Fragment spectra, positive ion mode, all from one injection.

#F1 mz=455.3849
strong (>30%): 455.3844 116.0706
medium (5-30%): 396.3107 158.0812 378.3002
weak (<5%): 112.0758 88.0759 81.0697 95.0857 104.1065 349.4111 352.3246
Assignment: Ion formula C26H51N2O4+; adduct and structure open. Class: Carboxylic acids and derivatives. Confidence 1.00. tR 4.9 min.

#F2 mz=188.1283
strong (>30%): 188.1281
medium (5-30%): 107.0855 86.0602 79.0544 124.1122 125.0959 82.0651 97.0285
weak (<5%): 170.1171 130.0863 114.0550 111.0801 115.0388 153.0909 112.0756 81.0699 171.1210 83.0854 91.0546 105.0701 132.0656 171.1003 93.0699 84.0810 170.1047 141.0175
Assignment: Ion formula C9H18NO3+; adduct and structure open. Confidence 0.99. tR 5.0 min.

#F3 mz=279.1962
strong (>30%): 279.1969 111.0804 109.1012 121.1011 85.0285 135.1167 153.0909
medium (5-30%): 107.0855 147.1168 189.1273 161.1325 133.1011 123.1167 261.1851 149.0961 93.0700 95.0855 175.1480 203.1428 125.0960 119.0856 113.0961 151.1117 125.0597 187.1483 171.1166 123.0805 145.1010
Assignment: Ion formula C17H27O3+; adduct and structure open. Confidence 1.00. tR 5.0 min.

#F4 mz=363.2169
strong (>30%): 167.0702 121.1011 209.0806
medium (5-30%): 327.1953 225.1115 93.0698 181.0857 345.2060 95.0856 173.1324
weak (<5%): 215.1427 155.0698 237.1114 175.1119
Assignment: Main product ions: 167.0702 C9H11O3+, 121.1011 C9H13+. Ion formula C21H31O5+; adduct and structure open. Confidence 0.99. tR 5.0 min.

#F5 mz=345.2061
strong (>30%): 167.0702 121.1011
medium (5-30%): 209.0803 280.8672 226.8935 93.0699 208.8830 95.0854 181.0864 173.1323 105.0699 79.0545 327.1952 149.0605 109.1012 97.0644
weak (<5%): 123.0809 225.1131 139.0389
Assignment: Main product ions: 209.0803 C11H13O4+, 181.0864 C10H13O3+, 167.0702 C9H11O3+, 121.1011 C9H13+, 95.0854 C7H11+, 93.0699 C7H9+. Ion formula C21H29O4+; adduct and structure open. Confidence 0.98. tR 5.0 min.

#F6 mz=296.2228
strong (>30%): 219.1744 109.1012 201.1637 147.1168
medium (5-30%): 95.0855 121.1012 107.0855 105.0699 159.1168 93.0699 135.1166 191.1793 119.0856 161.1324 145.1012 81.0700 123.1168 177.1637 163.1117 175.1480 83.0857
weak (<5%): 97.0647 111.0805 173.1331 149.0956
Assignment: Main product ions: 219.1744 C15H23O+, 201.1637 C15H21+, 147.1168 C11H15+, 109.1012 C8H13+. Ion formula C17H30NO3+; adduct and structure open. Confidence 0.99. tR 5.1 min.

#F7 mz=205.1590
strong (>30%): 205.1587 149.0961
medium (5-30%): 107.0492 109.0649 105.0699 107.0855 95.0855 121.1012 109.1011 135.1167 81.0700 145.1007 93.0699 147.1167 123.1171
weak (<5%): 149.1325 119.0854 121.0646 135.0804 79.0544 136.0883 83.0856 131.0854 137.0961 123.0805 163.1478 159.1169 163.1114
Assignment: Fragments: 149.0961 C10H13O+, 109.0649 C7H9O+, 107.0492 C7H7O+. Ion C14H21O+, likely [M+H]+ of C14H20O; structure open. Confidence 0.73. tR 5.1 min.

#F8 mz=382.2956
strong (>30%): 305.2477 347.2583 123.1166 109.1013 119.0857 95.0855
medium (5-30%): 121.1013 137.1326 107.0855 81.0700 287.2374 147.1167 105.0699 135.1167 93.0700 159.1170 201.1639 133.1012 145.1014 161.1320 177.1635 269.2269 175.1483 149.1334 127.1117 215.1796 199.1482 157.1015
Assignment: Ion C22H40NO4+, likely [M+NH4]+ of C22H36O4; structure open. Confidence 0.99. tR 5.1 min.

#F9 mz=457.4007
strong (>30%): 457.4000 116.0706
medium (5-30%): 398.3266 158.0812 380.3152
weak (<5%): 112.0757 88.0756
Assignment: Ion formula C26H53N2O4+; adduct and structure open. Confidence 0.99. tR 5.1 min.

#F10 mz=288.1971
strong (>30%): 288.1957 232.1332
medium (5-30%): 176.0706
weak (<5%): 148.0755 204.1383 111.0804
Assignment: Ion formula C18H26NO2+; adduct and structure open. Confidence 1.00. tR 5.1 min.

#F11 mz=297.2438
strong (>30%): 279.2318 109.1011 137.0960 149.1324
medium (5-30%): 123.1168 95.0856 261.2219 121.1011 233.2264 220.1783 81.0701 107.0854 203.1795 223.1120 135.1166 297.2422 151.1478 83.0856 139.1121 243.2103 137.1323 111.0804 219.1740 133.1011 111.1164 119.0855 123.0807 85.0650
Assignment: Ion C18H33O3+, likely [M+H]+ of C18H32O3; structure open. Confidence 0.74. tR 5.2 min.

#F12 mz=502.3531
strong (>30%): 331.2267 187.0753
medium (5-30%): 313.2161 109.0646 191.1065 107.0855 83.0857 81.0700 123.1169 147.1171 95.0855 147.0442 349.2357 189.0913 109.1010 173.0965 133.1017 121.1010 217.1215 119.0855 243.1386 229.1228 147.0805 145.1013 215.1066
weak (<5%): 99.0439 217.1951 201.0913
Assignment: Tentative composition C30H48NO5+. Confidence 0.80. tR 5.2 min.

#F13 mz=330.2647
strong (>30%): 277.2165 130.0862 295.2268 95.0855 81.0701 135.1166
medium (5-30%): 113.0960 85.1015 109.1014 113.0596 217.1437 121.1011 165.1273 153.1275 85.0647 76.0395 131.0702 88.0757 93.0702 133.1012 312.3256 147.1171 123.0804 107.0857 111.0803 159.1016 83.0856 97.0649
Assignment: Tentative composition C18H36NO4+. Confidence 0.81. tR 5.2 min.

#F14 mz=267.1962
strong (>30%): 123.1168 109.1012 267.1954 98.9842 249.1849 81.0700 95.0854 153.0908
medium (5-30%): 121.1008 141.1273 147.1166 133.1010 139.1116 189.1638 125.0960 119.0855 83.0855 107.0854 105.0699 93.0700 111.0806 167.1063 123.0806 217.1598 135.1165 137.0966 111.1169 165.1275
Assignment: Ion formula C16H27O3+; adduct and structure open. Confidence 0.98. tR 5.2 min.

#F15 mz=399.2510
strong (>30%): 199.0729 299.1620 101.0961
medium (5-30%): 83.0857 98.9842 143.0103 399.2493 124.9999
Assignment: Main product ions: 299.1620 C12H28O6P+, 199.0729 C6H16O5P+. Level 2: Tri(butoxyethyl)phosphate | C18H39O7P | [M+H]+ | CCCCOCCOP(=O)(OCCOCCCC)OCCOCCCC. (Organic phosphoric acids and derivatives). tR 5.3 min.

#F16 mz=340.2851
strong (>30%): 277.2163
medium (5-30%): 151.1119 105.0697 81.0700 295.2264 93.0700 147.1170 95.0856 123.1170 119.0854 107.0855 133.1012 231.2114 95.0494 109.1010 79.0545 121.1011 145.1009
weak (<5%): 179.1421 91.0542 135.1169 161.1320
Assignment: Fragment formulas: 295.2264 C18H31O3+, 277.2163 C18H29O2+, 151.1119 C10H15O+, 105.0697 C8H9+, 93.0700 C7H9+, 81.0700 C6H9+. Ion C20H38NO3+, likely [M+NH4]+ of C20H34O3; structure open. Confidence 0.92. tR 5.3 min.

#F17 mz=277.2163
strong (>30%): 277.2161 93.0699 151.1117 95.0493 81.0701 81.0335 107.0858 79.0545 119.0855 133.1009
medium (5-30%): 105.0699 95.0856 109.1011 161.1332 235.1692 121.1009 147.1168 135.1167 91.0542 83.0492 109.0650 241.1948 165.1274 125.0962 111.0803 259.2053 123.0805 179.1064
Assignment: Fragments: 151.1117 C10H15O+, 107.0858 C8H11+, 95.0493 C6H7O+, 93.0699 C7H9+, 81.0701 C6H9+, 81.0335 C5H5O+. Ion formula C18H29O2+; adduct and structure open. Confidence 1.00. Co-elutes with F13, which gives this ion as a fragment: possibly formed in the source. tR 5.3 min.

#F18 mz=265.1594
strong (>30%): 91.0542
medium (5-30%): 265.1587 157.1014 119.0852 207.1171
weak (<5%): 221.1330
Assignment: Ion formula C19H21O+; adduct and structure open. Confidence 0.99. tR 5.3 min.

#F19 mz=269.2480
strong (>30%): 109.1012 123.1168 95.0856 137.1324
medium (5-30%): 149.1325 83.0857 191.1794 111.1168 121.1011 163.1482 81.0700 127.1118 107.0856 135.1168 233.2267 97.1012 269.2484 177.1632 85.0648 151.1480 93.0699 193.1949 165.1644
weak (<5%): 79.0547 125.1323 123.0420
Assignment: Ion C17H33O2+, likely [M+H]+ of C17H32O2; structure open. Confidence 0.83. tR 5.3 min.

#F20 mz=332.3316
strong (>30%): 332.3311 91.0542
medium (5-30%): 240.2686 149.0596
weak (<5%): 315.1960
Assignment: Ion formula C23H42N+; adduct and structure open. Class: Benzene and substituted derivatives. Confidence 1.00. tR 5.3 min.

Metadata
Organism or sample type: Eutypa lata
Mass spectrometer: Q Exactive
Preparation in this study: Fungal culture extracts analysed by LC-MS on a Q Exactive.
Treatment: iron added
Extract: culture extract
Dataset: Fungal siderophores with iron-addition
Keywords: wine, fungus, siderophore, iron
